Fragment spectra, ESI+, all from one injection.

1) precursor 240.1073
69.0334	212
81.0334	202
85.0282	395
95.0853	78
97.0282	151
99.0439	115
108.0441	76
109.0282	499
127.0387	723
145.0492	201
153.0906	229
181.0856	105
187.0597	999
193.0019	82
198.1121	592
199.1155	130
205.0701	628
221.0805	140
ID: Likely formula C8H14O7 ([M+NH4]+, ion C8H18NO7+). Estimated probability 0.95. Observed at 0.4 min.
Annotated peaks: 69.0334: C4H5O+ (loss of C4H13NO6) | 81.0334: C5H5O+ (loss of C3H13NO6) | 85.0282: C4H5O2+ (loss of C4H13NO5) | 95.0853: C7H11+ (loss of CH7NO7) | 97.0282: C5H5O2+ (loss of C3H13NO5) | 99.0439: C5H7O2+ (loss of C3H11NO5) | 109.0282: C6H5O2+ (loss of C2H13NO5) | 127.0387: C6H7O3+ (loss of C2H11NO4) | 145.0492: C6H9O4+ (loss of C2H9NO3) | 187.0597: C8H11O5+ (loss of 2 H2O + NH3) | 205.0701: C8H13O6+ (loss of H2O + NH3)

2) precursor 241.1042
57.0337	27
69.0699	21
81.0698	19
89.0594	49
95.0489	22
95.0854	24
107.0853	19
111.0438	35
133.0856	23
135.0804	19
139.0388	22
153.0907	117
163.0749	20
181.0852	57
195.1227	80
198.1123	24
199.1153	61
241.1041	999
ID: Ion formula C10H18NaO5+; adduct and structure open. Another ion of the same compound would help confirm this. Estimated probability 0.97. Observed at 0.5 min.
Annotated peaks: 57.0337: C3H5O+ (loss of C7H13NaO4) | 69.0699: C5H9+ (loss of C5H9NaO5) | 81.0698: C6H9+ (loss of C4H9NaO5) | 89.0594: C4H9O2+ (loss of C6H9NaO3) | 95.0489: C6H7O+ (loss of C4H11NaO4) | 95.0854: C7H11+ (loss of C3H7NaO5) | 107.0853: C8H11+ (loss of C2H7NaO5) | 111.0438: C6H7O2+ (loss of C4H11NaO3) | 133.0856: C6H13O3+ (loss of C4H5NaO2) | 135.0804: C9H11O+ (loss of CH7NaO4) | 139.0388: C7H7O3+ (loss of C3H11NaO2) | 153.0907: C9H13O2+ (loss of CH5NaO3) | 163.0749: C10H11O2+ (loss of H7NaO3) | 181.0852: C10H13O3+ (loss of H5NaO2) | 241.1041: C10H18NaO5+ (precursor)

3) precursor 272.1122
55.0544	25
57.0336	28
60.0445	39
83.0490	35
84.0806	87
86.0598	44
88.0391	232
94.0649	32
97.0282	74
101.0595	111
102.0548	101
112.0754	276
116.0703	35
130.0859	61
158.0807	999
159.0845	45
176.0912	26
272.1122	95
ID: Tentative composition C12H18NO6+. Likely class: Carboxylic acids and derivatives. Estimated probability 0.81. Observed at 0.5 min.
Annotated peaks: 84.0806: C5H10N+ (loss of C7H8O6) | 86.0598: C4H8NO+ (loss of C8H10O5) | 88.0391: C3H6NO2+ (loss of C9H12O4) | 97.0282: C5H5O2+ (loss of C7H13NO4) | 101.0595: C5H9O2+ (loss of C7H9NO4) | 102.0548: C4H8NO2+ (loss of C8H10O4) | 112.0754: C6H10NO+ (loss of C6H8O5) | 130.0859: C6H12NO2+ (loss of C6H6O4) | 158.0807: C7H12NO3+ (loss of C5H6O3) | 272.1122: C12H18NO6+ (precursor)

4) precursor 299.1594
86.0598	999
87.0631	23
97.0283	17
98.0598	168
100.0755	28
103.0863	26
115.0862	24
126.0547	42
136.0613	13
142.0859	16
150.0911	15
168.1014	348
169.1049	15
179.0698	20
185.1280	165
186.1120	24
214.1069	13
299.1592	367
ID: Tentative composition C14H23N2O5+. Estimated probability 0.71. Observed at 0.6 min.
Annotated peaks: 86.0598: C4H8NO+ | 98.0598: C5H8NO+ | 126.0547: C6H8NO2+ (loss of C8H15NO3) | 168.1014: C9H14NO2+ (loss of C5H9NO3) | 185.1280: C9H17N2O2+ (loss of C5H6O3) | 299.1592: C14H23N2O5+ (precursor)

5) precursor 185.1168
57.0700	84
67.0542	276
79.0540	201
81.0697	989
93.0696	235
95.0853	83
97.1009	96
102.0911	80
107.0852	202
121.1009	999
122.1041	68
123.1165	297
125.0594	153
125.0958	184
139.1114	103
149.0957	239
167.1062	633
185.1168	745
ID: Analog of Loliolide (CC1(C)CC(O)CC2(C)OC(=O)C=C12); mass difference -12.0000, -C. So [M+H]+ of C10H16O3. Treat the relationship as a lead only. Observed at 1.2 min.
Annotated peaks: 67.0542: C5H7+ (loss of C5H10O3) | 79.0540: C6H7+ (loss of C4H10O3) | 81.0697: C6H9+ (loss of C4H8O3) | 93.0696: C7H9+ (loss of C3H8O3) | 95.0853: C7H11+ (loss of C3H6O3) | 97.1009: C7H13+ (loss of C3H4O3) | 107.0852: C8H11+ (loss of C2H6O3) | 121.1009: C9H13+ (loss of CH2O2 + H2O) | 123.1165: C9H15+ (loss of CH2O3) | 125.0594: C7H9O2+ (loss of C3H8O) | 125.0958: C8H13O+ (loss of C2H4O2) | 139.1114: C9H15O+ (loss of CH2O2) | 149.0957: C10H13O+ (loss of 2 H2O) | 167.1062: C10H15O2+ (loss of H2O) | 185.1168: C10H17O3+ (precursor)

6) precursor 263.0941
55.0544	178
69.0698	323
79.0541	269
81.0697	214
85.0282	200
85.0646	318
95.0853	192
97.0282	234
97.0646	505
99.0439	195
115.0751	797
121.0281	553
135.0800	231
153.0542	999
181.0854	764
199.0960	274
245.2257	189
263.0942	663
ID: C11H19O5S+ fits the precursor and fragments; [M+H]+ of C11H18O5S. Structure not assigned. Observed at 1.4 min.
Annotated peaks: 55.0544: C4H7+ | 69.0698: C5H9+ (loss of C6H10O5S) | 79.0541: C6H7+ (loss of C5H12O5S) | 81.0697: C6H9+ (loss of C5H10O5S) | 85.0282: C4H5O2+ (loss of C7H14O3S) | 85.0646: C5H9O+ (loss of C6H10O4S) | 95.0853: C7H11+ (loss of C4H8O5S) | 97.0282: C5H5O2+ (loss of C6H14O3S) | 97.0646: C6H9O+ (loss of C5H10O4S) | 99.0439: C5H7O2+ (loss of C6H12O3S) | 115.0751: C6H11O2+ (loss of C5H8O3S) | 121.0281: C7H5O2+ (loss of C4H14O3S) | 135.0800: C9H11O+ (loss of C2H8O4S) | 153.0542: C8H9O3+ (loss of C3H10O2S) | 181.0854: C10H13O3+ (loss of CH6O2S) | 199.0960: C10H15O4+ (loss of CH4OS) | 263.0942: C11H19O5S+ (precursor)

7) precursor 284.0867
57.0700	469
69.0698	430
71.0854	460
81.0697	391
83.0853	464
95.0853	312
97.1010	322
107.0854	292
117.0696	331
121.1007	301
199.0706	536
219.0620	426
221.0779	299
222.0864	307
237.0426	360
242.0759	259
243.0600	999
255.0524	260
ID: Best formula C11H13N3O6 as [M+H]+; not identified further. Observed at 1.6 min.
Annotated peaks: 57.0700: C4H9+ | 69.0698: C5H9+ | 71.0854: C5H11+ | 81.0697: C6H9+ | 83.0853: C6H11+ | 95.0853: C7H11+ (loss of C4H3N3O6) | 107.0854: C8H11+ (loss of C3H3N3O6) | 117.0696: C9H9+ (loss of C2H5N3O6) | 121.1007: C9H13+ (loss of C2HN3O6) | 199.0706: C8H11N2O4+ (loss of C3H3NO2) | 221.0779: C10H11N3O3+• | 222.0864: C10H12N3O3+ (loss of CH2O3) | 242.0759: C9H12N3O5+ (loss of C2H2O) | 243.0600: C9H11N2O6+ (loss of C2H3N)

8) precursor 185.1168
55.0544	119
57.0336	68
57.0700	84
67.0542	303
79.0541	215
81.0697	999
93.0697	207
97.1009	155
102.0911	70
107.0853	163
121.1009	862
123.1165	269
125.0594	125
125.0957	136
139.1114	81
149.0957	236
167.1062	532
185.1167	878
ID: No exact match. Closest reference: Loliolide, CC1(C)CC(O)CC2(C)OC(=O)C=C12 ([M+H]+ 197.1172), shifted by -12.0000 (-C). So [M+H]+ of C10H16O3. The scaffold is a hypothesis. Observed at 1.7 min.
Annotated peaks: 67.0542: C5H7+ (loss of C5H10O3) | 79.0541: C6H7+ (loss of C4H10O3) | 81.0697: C6H9+ (loss of C4H8O3) | 93.0697: C7H9+ (loss of C3H8O3) | 97.1009: C7H13+ (loss of C3H4O3) | 107.0853: C8H11+ (loss of C2H6O3) | 121.1009: C9H13+ (loss of CH2O2 + H2O) | 123.1165: C9H15+ (loss of CH2O3) | 125.0594: C7H9O2+ (loss of C3H8O) | 125.0957: C8H13O+ (loss of C2H4O2) | 139.1114: C9H15O+ (loss of CH2O2) | 149.0957: C10H13O+ (loss of 2 H2O) | 167.1062: C10H15O2+ (loss of H2O) | 185.1167: C10H17O3+ (precursor)

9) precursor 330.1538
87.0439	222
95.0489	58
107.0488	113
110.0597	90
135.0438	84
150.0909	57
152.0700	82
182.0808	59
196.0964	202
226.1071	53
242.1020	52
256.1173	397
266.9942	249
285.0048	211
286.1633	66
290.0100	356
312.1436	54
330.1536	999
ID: Ion formula C15H24NO7+; adduct and structure open. Estimated probability 0.98. Observed at 2.3 min.
Annotated peaks: 87.0439: C4H7O2+ | 95.0489: C6H7O+ | 107.0488: C7H7O+ | 110.0597: C6H8NO+ | 135.0438: C8H7O2+ (loss of C7H17NO5) | 150.0909: C9H12NO+ (loss of C6H12O6) | 152.0700: C8H10NO2+ (loss of C7H14O5) | 182.0808: C9H12NO3+ (loss of C6H12O4) | 196.0964: C10H14NO3+ (loss of C5H10O4) | 226.1071: C11H16NO4+ (loss of C4H8O3) | 242.1020: C11H16NO5+ (loss of C4H8O2) | 256.1173: C12H18NO5+ (loss of C3H6O2) | 286.1633: C14H24NO5+ (loss of CO2) | 312.1436: C15H22NO6+ (loss of H2O) | 330.1536: C15H24NO7+ (precursor)

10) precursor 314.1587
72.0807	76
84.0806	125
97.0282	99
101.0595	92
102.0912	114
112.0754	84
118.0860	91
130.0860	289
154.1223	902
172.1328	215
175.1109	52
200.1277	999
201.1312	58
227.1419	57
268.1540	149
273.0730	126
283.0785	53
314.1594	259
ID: Likely formula C15H23NO6 ([M+H]+, ion C15H24NO6+). Likely class: Carboxylic acids and derivatives. Estimated probability 0.97. Observed at 2.6 min.
Annotated peaks: 72.0807: C4H10N+ | 84.0806: C5H10N+ | 97.0282: C5H5O2+ | 101.0595: C5H9O2+ | 102.0912: C5H12NO+ | 112.0754: C6H10NO+ | 118.0860: C5H12NO2+ (loss of C10H12O4) | 130.0860: C6H12NO2+ (loss of C9H12O4) | 154.1223: C9H16NO+ (loss of C6H8O5) | 172.1328: C9H18NO2+ (loss of C6H6O4) | 175.1109: C12H15O+ (loss of C3H9NO5) | 200.1277: C10H18NO3+ (loss of C5H6O3) | 268.1540: C14H22NO4+ (loss of CH2O2) | 314.1594: C15H24NO6+ (precursor)

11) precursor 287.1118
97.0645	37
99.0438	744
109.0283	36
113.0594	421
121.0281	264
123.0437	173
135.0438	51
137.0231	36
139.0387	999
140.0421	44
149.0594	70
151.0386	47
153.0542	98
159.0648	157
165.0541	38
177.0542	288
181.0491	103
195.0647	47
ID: Likely formula C13H18O7 ([M+H]+, ion C13H19O7+). Estimated probability 0.90. Observed at 2.8 min.
Annotated peaks: 99.0438: C5H7O2+ (loss of C8H12O5) | 113.0594: C6H9O2+ (loss of C7H10O5) | 121.0281: C7H5O2+ (loss of C6H14O5) | 123.0437: C7H7O2+ (loss of C6H12O5) | 135.0438: C8H7O2+ (loss of C5H12O5) | 139.0387: C7H7O3+ (loss of C6H12O4) | 149.0594: C9H9O2+ (loss of C4H10O5) | 151.0386: C8H7O3+ (loss of C5H12O4) | 153.0542: C8H9O3+ (loss of C5H10O4) | 159.0648: C7H11O4+ (loss of C6H8O3) | 177.0542: C10H9O3+ (loss of C3H10O4) | 181.0491: C9H9O4+ (loss of C4H10O3) | 195.0647: C10H11O4+ (loss of C3H8O3)

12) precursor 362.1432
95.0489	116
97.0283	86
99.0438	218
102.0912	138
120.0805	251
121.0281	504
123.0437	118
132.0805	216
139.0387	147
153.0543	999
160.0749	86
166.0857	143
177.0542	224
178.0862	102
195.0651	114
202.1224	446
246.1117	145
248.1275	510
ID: Formula only (level 4): ion C15H24NO9+; adduct uncertain. Observed at 2.8 min.
Annotated peaks: 95.0489: C6H7O+ | 97.0283: C5H5O2+ | 99.0438: C5H7O2+ | 121.0281: C7H5O2+ | 123.0437: C7H7O2+ | 139.0387: C7H7O3+ | 153.0543: C8H9O3+ | 160.0749: C10H10NO+ | 166.0857: C9H12NO2+ (loss of C6H12O7) | 177.0542: C10H9O3+ (loss of C5H15NO6) | 178.0862: C10H12NO2+ (loss of C5H12O7) | 195.0651: C10H11O4+ (loss of C5H13NO5) | 202.1224: C13H16NO+ (loss of C2H8O8) | 246.1117: C14H16NO3+ (loss of CH8O6) | 248.1275: C14H18NO3+ (loss of CH6O6)

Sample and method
Source: Alternaria
Acquired on: Q Exactive
Extract: ethyl acetate
Material: fungal culture extract
Time: 3 weeks
Method: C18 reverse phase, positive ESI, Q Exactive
Title: Chemical and Genetic Fungal Diversity
